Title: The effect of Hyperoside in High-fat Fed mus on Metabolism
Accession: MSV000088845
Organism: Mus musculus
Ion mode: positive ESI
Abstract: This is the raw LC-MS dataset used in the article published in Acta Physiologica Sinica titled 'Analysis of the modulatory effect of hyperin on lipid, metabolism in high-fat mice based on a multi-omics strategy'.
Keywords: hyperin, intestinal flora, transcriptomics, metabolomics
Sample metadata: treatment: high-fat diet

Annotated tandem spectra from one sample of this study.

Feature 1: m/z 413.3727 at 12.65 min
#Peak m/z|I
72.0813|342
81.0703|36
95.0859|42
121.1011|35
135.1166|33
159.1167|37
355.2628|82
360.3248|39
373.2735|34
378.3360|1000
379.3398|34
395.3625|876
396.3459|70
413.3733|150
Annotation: Likely formula C24H48N2O3 ([M+H]+, ion C24H49N2O3+).
Assigned peaks: 72.0813 C4H10N+ | 95.0859 C7H11+ | 378.3360 C24H44NO2+ (H2O + NH3 lost) | 395.3625 C24H47N2O2+ (H2O lost) | 396.3459 C24H46NO3+ (NH3 lost) | 413.3733 C24H49N2O3+ (precursor)

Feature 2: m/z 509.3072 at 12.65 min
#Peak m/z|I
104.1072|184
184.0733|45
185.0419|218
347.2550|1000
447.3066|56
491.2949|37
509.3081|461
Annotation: Likely formula C26H46O8 ([M+Na]+, ion C26H46NaO8+).
Assigned peaks: 185.0419 C6H10NaO5+ | 347.2550 C20H36NaO3+ | 447.3066 C25H44NaO5+ (CH2O3 lost) | 509.3081 C26H46NaO8+ (precursor)

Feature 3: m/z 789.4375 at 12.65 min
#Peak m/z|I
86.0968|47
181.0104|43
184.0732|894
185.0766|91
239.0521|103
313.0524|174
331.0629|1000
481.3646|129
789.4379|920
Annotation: Not annotated.

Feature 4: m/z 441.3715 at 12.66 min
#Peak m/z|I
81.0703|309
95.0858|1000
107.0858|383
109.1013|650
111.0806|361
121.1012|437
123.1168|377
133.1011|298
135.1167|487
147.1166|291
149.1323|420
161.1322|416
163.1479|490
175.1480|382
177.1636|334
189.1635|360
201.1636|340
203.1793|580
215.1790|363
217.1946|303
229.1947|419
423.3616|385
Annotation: Ion formula C30H49O2+; adduct and structure open. Class: Prenol lipids.
Assigned peaks: 81.0703 C6H9+ | 95.0858 C7H11+ | 107.0858 C8H11+ | 109.1013 C8H13+ | 111.0806 C7H11O+ | 121.1012 C9H13+ | 123.1168 C9H15+ | 133.1011 C10H13+ | 135.1167 C10H15+ | 147.1166 C11H15+ | 149.1323 C11H17+ | 161.1322 C12H17+ | 163.1479 C12H19+ | 175.1480 C13H19+ | 177.1636 C13H21+ | 189.1635 C14H21+ | 201.1636 C15H21+ | 203.1793 C15H23+ | 215.1790 C16H23+ | 217.1946 C16H25+ | 229.1947 C17H25+ | 423.3616 C30H47O+ (H2O lost)

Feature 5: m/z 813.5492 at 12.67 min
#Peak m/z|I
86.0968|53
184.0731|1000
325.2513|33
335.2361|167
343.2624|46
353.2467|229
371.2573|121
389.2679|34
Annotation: No confident match or formula.

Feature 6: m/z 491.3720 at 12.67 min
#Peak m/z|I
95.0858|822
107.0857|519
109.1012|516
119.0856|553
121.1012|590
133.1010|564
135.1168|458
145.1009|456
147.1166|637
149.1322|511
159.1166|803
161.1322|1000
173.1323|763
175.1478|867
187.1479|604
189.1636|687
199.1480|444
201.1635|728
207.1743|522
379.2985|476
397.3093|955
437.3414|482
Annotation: Likely formula C30H50O5 ([M+H]+, ion C30H51O5+). Class: Prenol lipids.
Assigned peaks: 95.0858 C7H11+ | 107.0857 C8H11+ | 109.1012 C8H13+ | 119.0856 C9H11+ | 121.1012 C9H13+ | 133.1010 C10H13+ | 135.1168 C10H15+ | 145.1009 C11H13+ | 147.1166 C11H15+ | 149.1322 C11H17+ | 159.1166 C12H15+ | 161.1322 C12H17+ | 173.1323 C13H17+ | 175.1478 C13H19+ | 187.1479 C14H19+ | 189.1636 C14H21+ | 199.1480 C15H19+ | 201.1635 C15H21+ | 207.1743 C14H23O+ | 379.2985 C27H39O+ | 397.3093 C27H41O2+ (C3H10O3 lost) | 437.3414 C30H45O2+ (3 H2O lost)

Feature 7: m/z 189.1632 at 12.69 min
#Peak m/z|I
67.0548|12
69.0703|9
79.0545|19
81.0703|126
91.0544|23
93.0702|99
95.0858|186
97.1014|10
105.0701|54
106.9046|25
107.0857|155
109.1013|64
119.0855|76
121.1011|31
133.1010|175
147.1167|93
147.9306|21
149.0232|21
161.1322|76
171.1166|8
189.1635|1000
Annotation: Ion formula C14H21+; adduct and structure open. Possibly an in-source product of 4.
Assigned peaks: 67.0548 C5H7+ | 69.0703 C5H9+ | 79.0545 C6H7+ | 81.0703 C6H9+ | 91.0544 C7H7+ (C7H14 lost) | 93.0702 C7H9+ (C7H12 lost) | 95.0858 C7H11+ (C7H10 lost) | 97.1014 C7H13+ (C7H8 lost) | 105.0701 C8H9+ (C6H12 lost) | 107.0857 C8H11+ (C6H10 lost) | 109.1013 C8H13+ (C6H8 lost) | 119.0855 C9H11+ (C5H10 lost) | 121.1011 C9H13+ (C5H8 lost) | 133.1010 C10H13+ (C4H8 lost) | 147.1167 C11H15+ (C3H6 lost) | 161.1322 C12H17+ (C2H4 lost) | 189.1635 C14H21+ (precursor)

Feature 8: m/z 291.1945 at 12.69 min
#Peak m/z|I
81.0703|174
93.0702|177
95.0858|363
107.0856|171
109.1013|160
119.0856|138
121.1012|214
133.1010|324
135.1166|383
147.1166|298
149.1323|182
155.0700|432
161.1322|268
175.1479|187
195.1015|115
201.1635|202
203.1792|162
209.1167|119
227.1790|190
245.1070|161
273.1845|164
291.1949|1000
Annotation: Ion formula C18H27O3+; adduct and structure open.
Assigned peaks: 81.0703 C6H9+ | 93.0702 C7H9+ | 95.0858 C7H11+ | 107.0856 C8H11+ | 109.1013 C8H13+ | 119.0856 C9H11+ | 121.1012 C9H13+ | 133.1010 C10H13+ | 135.1166 C10H15+ | 147.1166 C11H15+ | 149.1323 C11H17+ | 155.0700 C8H11O3+ | 161.1322 C12H17+ | 175.1479 C13H19+ | 195.1015 C11H15O3+ (C7H12 lost) | 201.1635 C15H21+ (C3H6O3 lost) | 203.1792 C15H23+ (C3H4O3 lost) | 209.1167 C12H17O3+ (C6H10 lost) | 227.1790 C17H23+ (CH2O2 + H2O lost) | 273.1845 C18H25O2+ (H2O lost) | 291.1949 C18H27O3+ (precursor)
